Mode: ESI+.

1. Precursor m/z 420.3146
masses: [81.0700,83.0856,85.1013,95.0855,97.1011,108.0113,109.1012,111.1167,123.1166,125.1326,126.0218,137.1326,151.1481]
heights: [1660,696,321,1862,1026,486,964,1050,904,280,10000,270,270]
annotation: ["C6H9+","C6H11+",null,"C7H11+","C7H13+","C2H6NO2S+","C8H13+","C8H15+","C9H15+",null,"C2H8NO3S+",null,null]
ID: Ion C22H46NO4S+, likely [M+H]+ of C22H45NO4S; structure open. RT = 359 s

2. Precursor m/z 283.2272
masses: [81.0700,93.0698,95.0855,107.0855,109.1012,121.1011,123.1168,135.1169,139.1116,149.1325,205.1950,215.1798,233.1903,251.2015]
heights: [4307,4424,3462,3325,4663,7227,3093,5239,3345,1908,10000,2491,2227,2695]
annotation: ["C6H9+","C7H9+","C7H11+","C8H11+","C8H13+","C9H13+","C9H15+","C10H15+","C9H15O+","C11H17+","C15H25+",null,"C16H25O+","C16H27O2+"]
ID: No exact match. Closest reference: FA 15:1 methyl ester ([M+H]+ 255.2319), shifted by +27.9949 (+CO). So [M+H]+ of C17H30O3. The scaffold is a hypothesis. RT = 361 s

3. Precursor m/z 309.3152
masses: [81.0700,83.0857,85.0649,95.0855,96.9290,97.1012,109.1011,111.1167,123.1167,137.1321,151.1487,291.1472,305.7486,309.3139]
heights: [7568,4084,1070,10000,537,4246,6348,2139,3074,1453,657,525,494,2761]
annotation: ["C6H9+","C6H11+","C5H9O+","C7H11+",null,"C7H13+","C8H13+","C8H15+","C9H15+","C10H17+","C11H19+",null,null,"C21H41O+ (precursor)"]
ID: The ion is C21H41O+. RT = 364 s

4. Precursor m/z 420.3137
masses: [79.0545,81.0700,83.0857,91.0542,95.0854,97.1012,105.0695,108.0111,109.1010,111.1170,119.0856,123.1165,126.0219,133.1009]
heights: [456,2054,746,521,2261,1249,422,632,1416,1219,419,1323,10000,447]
annotation: ["C6H7+","C6H9+","C6H11+","C7H7+","C7H11+","C7H13+","C8H9+","C2H6NO2S+","C8H13+","C8H15+","C9H11+","C9H15+","C2H8NO3S+","C10H13+"]
ID: Ion C22H46NO4S+, likely [M+H]+ of C22H45NO4S; structure open. RT = 364 s

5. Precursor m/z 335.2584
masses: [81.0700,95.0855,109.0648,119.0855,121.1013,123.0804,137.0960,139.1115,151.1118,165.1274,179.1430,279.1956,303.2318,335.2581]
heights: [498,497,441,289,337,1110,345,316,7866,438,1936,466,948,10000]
annotation: ["C6H9+","C7H11+","C7H9O+",null,"C9H13+","C8H11O+","C9H13O+","C9H15O+","C10H15O+","C11H17O+","C12H19O+","C17H27O3+","C20H31O2+","C21H35O3+ (precursor)"]
ID: Ion C21H35O3+, likely [M+H]+ of C21H34O3; structure open. RT = 373 s.
Ranked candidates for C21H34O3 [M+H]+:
  CCCc1oc(C=CCCCCCCCCC(=O)OC)c(C)c1C (in silico): 0.16
  COC(=O)CC(C)CCC1(C)C2=C(CCC1C)C(C)(C)C(=O)CC2: 0.03
  not listed: 0.81

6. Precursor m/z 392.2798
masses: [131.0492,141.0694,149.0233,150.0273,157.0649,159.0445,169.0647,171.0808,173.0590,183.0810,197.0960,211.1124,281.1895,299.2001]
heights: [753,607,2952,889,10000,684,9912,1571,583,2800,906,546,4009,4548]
annotation: ["C9H7O+","C11H9+","C8H5O3+",null,"C11H9O+","C10H7O2+","C12H9O+","C12H11O+","C11H9O2+","C13H11O+","C14H13O+","C15H15O+","C20H25O+","C20H27O2+"]
ID: Best ion formula, uncertain: C23H38NO4+. RT = 380 s

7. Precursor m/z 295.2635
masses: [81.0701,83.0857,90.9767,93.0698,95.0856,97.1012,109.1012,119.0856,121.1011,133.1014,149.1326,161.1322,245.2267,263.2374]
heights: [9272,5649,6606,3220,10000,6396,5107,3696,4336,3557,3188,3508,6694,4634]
annotation: ["C6H9+","C6H11+",null,"C7H9+","C7H11+","C7H13+","C8H13+","C9H11+","C9H13+","C10H13+","C11H17+","C12H17+","C18H29+","C18H31O+"]
ID: The ion is C19H35O2+. Class: Fatty Acyls. RT = 382 s

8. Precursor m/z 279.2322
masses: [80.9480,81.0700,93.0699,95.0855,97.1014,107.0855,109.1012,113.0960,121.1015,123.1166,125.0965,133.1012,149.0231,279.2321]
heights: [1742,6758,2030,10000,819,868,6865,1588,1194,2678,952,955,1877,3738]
annotation: [null,"C6H9+","C7H9+","C7H11+","C7H13+","C8H11+","C8H13+","C7H13O+","C9H13+","C9H15+","C8H13O+","C10H13+",null,"C18H31O2+ (precursor)"]
ID: The ion is C18H31O2+. Class: Fatty Acyls. RT = 409 s

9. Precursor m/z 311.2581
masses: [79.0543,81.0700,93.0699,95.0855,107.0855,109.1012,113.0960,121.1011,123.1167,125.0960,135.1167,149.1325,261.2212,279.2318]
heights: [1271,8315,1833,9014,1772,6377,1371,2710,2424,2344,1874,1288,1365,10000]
annotation: ["C6H7+","C6H9+","C7H9+","C7H11+","C8H11+","C8H13+","C7H13O+","C9H13+","C9H15+","C8H13O+","C10H15+","C11H17+","C18H29O+","C18H31O2+"]
ID: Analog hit: FA 18:2;O | [M+H]+ | delta +14.0157 | +CH2. That gives C19H34O3 ([M+H]+). Likely change: one more CH2 (methylated form or homolog). The link is tentative. RT = 410 s

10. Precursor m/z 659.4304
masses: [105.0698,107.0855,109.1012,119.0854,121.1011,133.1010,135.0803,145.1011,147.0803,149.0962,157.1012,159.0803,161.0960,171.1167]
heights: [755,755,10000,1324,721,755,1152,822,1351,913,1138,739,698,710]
annotation: ["C8H9+","C8H11+","C8H13+","C9H11+","C9H13+","C10H13+","C9H11O+","C11H13+","C10H11O+","C10H13O+","C12H13+","C11H11O+","C11H13O+","C13H15+"]
ID: Neutral formula C42H58O6 ([M+H]+); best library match Fucoxanthin, SMILES C12(CC(=O)C(C)=CC=CC(C)=CC=CC=C(C)C=CC=C(C)C=C=C3C(C)(C)CC(OC(C)=O)CC3(C)O)OC1(C)CC(O)CC2(C)C. RT = 415 s

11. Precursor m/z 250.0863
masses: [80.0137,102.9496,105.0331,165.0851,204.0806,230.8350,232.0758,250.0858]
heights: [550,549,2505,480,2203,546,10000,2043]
annotation: ["C4H2NO+",null,"C7H5O+",null,"C15H10N+",null,"C16H10NO+","C16H12NO2+ (precursor)"]
ID: The ion is C16H12NO2+. RT = 421 s

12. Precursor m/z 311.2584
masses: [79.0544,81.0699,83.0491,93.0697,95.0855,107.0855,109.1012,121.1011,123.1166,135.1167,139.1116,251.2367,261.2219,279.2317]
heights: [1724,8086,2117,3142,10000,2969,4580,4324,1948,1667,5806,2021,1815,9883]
annotation: [null,"C6H9+","C5H7O+","C7H9+","C7H11+","C8H11+","C8H13+","C9H13+","C9H15+","C10H15+","C9H15O+",null,"C18H29O+","C18H31O2+"]
ID: Level 3: related to FA 16:1 methyl ester, with +C2H2O (+42.0106 Da). Formula C19H34O3, [M+H]+. The scaffold is a hypothesis. RT = 429 s

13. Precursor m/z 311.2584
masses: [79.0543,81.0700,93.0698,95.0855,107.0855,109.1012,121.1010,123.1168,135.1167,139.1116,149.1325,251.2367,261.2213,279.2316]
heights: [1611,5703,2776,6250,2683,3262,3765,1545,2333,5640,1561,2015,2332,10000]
annotation: ["C6H7+","C6H9+","C7H9+","C7H11+","C8H11+","C8H13+","C9H13+","C9H15+","C10H15+","C9H15O+","C11H17+","C17H31O+","C18H29O+","C18H31O2+"]
ID: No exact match. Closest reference: FA 18:2;O ([M+H]+ 297.2424), shifted by +14.0157 (+CH2). So [M+H]+ of C19H34O3. Reads as one more CH2 (methylated form or homolog). The link is tentative. RT = 434 s

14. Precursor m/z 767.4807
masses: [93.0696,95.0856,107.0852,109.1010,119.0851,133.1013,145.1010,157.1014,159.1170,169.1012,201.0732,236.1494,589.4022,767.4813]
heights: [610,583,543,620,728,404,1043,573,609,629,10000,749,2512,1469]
annotation: ["C7H9+","C7H11+","C8H11+","C8H13+","C9H11+","C10H13+","C11H13+","C12H13+","C12H15+","C13H13+","C7H14NaO5+",null,"C40H54NaO2+","C47H68NaO7+ (precursor)"]
ID: Ion C47H68NaO7+, likely [M+Na]+ of C47H68O7; structure open. Class: Prenol lipids. RT = 453 s

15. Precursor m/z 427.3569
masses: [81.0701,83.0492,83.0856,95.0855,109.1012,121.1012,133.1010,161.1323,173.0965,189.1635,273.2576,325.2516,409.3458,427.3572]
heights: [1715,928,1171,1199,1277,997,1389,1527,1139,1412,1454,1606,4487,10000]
annotation: ["C6H9+","C5H7O+","C6H11+","C7H11+","C8H13+","C9H13+","C10H13+","C12H17+","C12H13O+","C14H21+","C20H33+","C23H33O+","C29H45O+","C29H47O2+ (precursor)"]
ID: The ion is C29H47O2+. Class: Steroids and steroid derivatives. RT = 456 s

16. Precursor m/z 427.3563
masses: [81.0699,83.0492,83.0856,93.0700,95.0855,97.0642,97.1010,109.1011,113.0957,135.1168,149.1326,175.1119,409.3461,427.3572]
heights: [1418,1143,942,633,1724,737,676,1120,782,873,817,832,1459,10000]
annotation: ["C6H9+","C5H7O+","C6H11+","C7H9+","C7H11+","C6H9O+","C7H13+","C8H13+","C7H13O+","C10H15+","C11H17+","C12H15O+","C29H45O+","C29H47O2+ (precursor)"]
ID: The ion is C29H47O2+. Class: Steroids and steroid derivatives. RT = 462 s

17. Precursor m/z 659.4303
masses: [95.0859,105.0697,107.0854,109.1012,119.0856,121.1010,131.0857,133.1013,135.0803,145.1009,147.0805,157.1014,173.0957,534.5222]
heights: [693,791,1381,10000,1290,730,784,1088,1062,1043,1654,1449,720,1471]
annotation: ["C7H11+","C8H9+","C8H11+","C8H13+","C9H11+","C9H13+","C10H11+","C10H13+","C9H11O+","C11H13+","C10H11O+","C12H13+","C12H13O+",null]
ID: [M+H]+ of C42H58O6. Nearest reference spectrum Fucoxanthin, CC(=O)OC1CC(C)(C)C(=C=CC(C)=CC=CC(C)=CC=CC=C(C)C=CC=C(C)C(=O)CC23OC2(C)CC(O)CC3(C)C)C(C)(O)C1; the fit is partial, so an isomer is as likely. (Lipids and lipid-like molecules > Prenol lipids). RT = 469 s

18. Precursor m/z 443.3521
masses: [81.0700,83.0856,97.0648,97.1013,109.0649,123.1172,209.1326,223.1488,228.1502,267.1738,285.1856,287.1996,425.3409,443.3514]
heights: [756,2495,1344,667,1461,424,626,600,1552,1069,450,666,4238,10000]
annotation: ["C6H9+","C6H11+","C6H9O+","C7H13+","C7H9O+","C9H15+","C16H17+","C17H19+","C16H20O+•",null,"C19H25O2+","C19H27O2+","C29H45O2+","C29H47O3+ (precursor)"]
ID: The ion is C29H47O3+. Class: Steroids and steroid derivatives. RT = 474 s

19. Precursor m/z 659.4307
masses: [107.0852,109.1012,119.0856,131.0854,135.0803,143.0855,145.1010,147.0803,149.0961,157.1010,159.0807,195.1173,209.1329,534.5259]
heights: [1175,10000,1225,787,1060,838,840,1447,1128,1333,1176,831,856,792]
annotation: ["C8H11+","C8H13+","C9H11+","C10H11+","C9H11O+","C11H11+","C11H13+","C10H11O+","C10H13O+","C12H13+","C11H11O+","C15H15+","C16H17+",null]
ID: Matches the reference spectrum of Fucoxanthin. Formula C42H58O6, ion [M+H]+, structure C12(C)CC(O)CC(C)(C)C1(CC(=O)C(C)=CC=CC(C)=CC=CC=C(C)C=CC=C(C)C=C=C1C(C)(C)CC(OC(C)=O)CC1(C)O)O2. Stereochemistry is not determined. (Lipids and lipid-like molecules > Prenol lipids). RT = 475 s

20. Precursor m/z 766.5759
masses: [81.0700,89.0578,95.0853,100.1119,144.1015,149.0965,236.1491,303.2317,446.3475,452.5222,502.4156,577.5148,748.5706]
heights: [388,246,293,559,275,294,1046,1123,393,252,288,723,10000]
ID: Unassigned. RT = 503 s

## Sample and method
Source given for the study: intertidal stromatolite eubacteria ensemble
Instrument: Q Exactive
Preparation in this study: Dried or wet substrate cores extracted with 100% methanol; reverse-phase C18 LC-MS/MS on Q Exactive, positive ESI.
Extract: methanol (100%)
Core depth: top
Method: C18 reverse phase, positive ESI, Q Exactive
Material: stromatolite substrate core
Study: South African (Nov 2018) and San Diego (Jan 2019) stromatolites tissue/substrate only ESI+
